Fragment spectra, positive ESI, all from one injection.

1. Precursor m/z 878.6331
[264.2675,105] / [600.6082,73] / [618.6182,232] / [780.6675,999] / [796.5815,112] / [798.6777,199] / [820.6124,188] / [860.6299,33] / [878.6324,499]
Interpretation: Likely formula C47H91NO11S ([M+H]+, ion C47H92NO11S+). Retention 7.0 min.
Fragment ions: 264.2675: C18H34N+; 600.6082: C41H78NO+; 618.6182: C41H80NO2+; 780.6675: C47H90NO7+; 796.5815: C45H82NO8S+; 798.6777: C47H92NO8+; 878.6324: precursor

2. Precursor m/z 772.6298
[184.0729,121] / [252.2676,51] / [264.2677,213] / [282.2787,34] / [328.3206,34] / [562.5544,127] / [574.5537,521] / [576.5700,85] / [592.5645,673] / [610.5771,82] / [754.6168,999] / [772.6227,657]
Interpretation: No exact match. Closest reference: HexCer 35:1;O2 ([M+H]+ 714.5878), shifted by +58.0419 (+C3H6O). Likely C44H85NO9, observed as [M+H]+. The formula is firmer than the structure. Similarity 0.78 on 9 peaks. Retention 7.2 min.
Fragment ions: 252.2676: C17H34N+; 264.2677: C18H34N+; 282.2787: C18H36NO+; 328.3206: C20H42NO2+; 562.5544: C37H72NO2+; 574.5537: C38H72NO2+; 576.5700: C38H74NO2+; 592.5645: C38H74NO3+; 754.6168: C44H84NO8+; 772.6227: precursor

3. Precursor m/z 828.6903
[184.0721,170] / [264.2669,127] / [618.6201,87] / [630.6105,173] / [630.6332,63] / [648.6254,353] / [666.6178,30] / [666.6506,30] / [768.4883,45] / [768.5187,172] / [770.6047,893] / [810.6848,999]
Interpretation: [M+H]+ of HexCer 42:1;O3, C48H93NO9. Retention 7.2 min.
Fragment ions: 184.0721: C9H12O4+•; 618.6201: C41H80NO2+; 630.6105: C46H78+•; 648.6254: C42H82NO3+; 810.6848: C48H92NO8+

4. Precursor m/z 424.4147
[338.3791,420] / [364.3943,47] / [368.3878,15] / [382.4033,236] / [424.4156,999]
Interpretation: Composition C27H54NO2+; not identified further. Retention 7.2 min.
Fragment ions: 338.3791: C23H48N+; 364.3943: C25H50N+; 382.4033: C25H52NO+; 424.4156: precursor

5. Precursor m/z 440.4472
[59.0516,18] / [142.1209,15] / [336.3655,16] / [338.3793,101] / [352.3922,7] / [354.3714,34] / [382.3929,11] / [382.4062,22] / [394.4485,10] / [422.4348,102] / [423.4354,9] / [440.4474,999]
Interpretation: C28H58NO2+ fits the precursor and fragments; [M+H]+ of C28H57NO2. Structure not assigned. Retention 7.2 min.
Fragment ions: 338.3793: C23H48N+; 352.3922: C24H50N+; 354.3714: C23H48NO+; 382.4062: C25H52NO+; 422.4348: C28H56NO+; 440.4474: precursor

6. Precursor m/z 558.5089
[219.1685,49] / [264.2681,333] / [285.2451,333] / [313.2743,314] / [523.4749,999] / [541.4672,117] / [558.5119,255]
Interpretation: Composition C33H68NO5+; not identified further. Retention 7.4 min.
Fragment ions: 264.2681: C18H34N+; 285.2451: C20H31N+•; 313.2743: C19H37O3+; 523.4749: C33H63O4+; 558.5119: precursor

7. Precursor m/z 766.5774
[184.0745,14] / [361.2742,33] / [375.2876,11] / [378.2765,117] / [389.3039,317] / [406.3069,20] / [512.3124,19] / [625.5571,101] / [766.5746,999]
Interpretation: Composition C44H81NO7P+; not identified further. Retention 7.4 min.
Fragment ions: 184.0745: C5H15NO4P+; 361.2742: C23H37O3+; 378.2765: C19H41NO4P+; 389.3039: C25H41O3+; 406.3069: C21H45NO4P+; 512.3124: C27H47NO6P+; 625.5571: C42H73O3+; 766.5746: precursor

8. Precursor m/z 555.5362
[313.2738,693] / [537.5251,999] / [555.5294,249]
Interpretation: Composition C35H71O4+; not identified further. Retention 7.5 min.
Fragment ions: 313.2738: C19H37O3+; 537.5251: C35H69O3+; 555.5294: precursor

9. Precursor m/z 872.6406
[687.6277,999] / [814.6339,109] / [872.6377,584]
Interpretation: Fragments are those of a phosphatidylserine. Mass fits PS 42:2, C48H90NO10P, as [M+H]+. Retention 7.5 min.
Fragment ions: 687.6277: C45H83O4+; 814.6339: C46H89NO8P+; 872.6377: precursor

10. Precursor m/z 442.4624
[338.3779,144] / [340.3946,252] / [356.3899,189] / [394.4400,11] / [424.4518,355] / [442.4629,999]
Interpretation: Composition C28H60NO2+; not identified further. Retention 7.5 min.
Fragment ions: 338.3779: C23H48N+; 340.3946: C23H50N+; 356.3899: C23H50NO+; 424.4518: C28H58NO+; 442.4629: precursor

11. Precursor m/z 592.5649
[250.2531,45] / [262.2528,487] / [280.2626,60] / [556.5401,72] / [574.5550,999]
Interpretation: Likely formula C38H73NO3 ([M+H]+, ion C38H74NO3+). Retention 7.6 min.
Fragment ions: 250.2531: C17H32N+; 262.2528: C18H32N+; 280.2626: C18H34NO+; 574.5550: C38H72NO2+

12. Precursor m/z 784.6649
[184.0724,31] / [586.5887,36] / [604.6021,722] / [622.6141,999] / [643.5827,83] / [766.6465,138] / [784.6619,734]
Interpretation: Likely formula C46H89NO8 ([M+H]+, ion C46H90NO8+). Retention 7.6 min.
Fragment ions: 604.6021: C40H78NO2+; 622.6141: C40H80NO3+; 784.6619: precursor

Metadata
Organism or sample type: Mus musculus
Study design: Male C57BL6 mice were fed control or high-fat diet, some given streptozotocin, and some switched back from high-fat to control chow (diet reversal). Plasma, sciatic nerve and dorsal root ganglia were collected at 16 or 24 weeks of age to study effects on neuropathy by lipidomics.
Run details: material: sciatic nerve; time: 24 weeks of age; treatment: high-fat diet, diet reversed to control; strain: C57BL/6
Study: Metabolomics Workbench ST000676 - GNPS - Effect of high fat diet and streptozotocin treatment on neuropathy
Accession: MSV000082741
